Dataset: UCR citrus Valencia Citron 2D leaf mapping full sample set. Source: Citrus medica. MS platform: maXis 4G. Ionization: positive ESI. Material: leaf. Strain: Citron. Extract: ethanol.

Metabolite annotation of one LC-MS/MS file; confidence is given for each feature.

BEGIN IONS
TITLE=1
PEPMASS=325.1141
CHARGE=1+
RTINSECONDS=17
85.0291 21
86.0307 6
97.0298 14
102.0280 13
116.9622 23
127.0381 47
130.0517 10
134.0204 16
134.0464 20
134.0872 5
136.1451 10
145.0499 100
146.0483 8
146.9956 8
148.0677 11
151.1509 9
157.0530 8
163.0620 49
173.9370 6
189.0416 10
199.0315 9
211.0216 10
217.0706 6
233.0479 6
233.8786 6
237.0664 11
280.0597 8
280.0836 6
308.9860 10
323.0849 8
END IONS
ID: Ion formula C12H21O10+; adduct and structure open.
Peaks: 233.0479 C5H13O10+ (loss of C7H8) | 217.0706 C9H13O6+ | 211.0216 C9H7O6+ | 145.0499 C6H9O4+ | 127.0381 C6H7O3+ | 85.0291 C4H5O2+

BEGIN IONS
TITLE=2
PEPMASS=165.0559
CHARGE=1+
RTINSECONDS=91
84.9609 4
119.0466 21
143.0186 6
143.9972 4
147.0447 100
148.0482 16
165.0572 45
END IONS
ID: Ion formula C9H9O3+; adduct and structure open. Class: Cinnamic acids and derivatives.
Peaks: 147.0447 C9H7O2+ (loss of H2O)

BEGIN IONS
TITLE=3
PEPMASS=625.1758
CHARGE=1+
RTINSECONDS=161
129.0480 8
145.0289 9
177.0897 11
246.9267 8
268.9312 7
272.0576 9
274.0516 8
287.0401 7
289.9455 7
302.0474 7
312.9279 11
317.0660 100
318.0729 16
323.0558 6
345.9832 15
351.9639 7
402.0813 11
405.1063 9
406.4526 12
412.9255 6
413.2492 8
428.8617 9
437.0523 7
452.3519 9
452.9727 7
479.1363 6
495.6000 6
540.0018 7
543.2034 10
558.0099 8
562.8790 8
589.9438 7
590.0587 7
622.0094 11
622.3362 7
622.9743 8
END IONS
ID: Ion formula C28H33O16+; adduct and structure open. Class: Flavonoids.
Peaks: 437.0523 C15H17O15+ | 323.0558 C18H11O6+ | 317.0660 C16H13O7+ | 287.0401 C11H11O9+ | 177.0897 C11H13O2+ | 145.0289 C9H5O2+

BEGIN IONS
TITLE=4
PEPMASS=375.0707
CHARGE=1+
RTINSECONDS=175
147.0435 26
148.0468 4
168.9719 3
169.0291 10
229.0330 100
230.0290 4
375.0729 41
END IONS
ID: Likely formula C16H16O9 ([M+Na]+, ion C16H16NaO9+).
Candidates for C16H16O9 [M+Na]+, with the chance of each: COC(=O)C(CC(=O)O)C(OC(=O)C=Cc1ccc(O)cc1)C(=O)O (in silico) 0.10 | COC(=O)CC(C(=O)O)C(OC(=O)C=Cc1ccc(O)cc1)C(=O)O 0.09 | none of these 0.81
Peaks: 147.0435 C9H7O2+
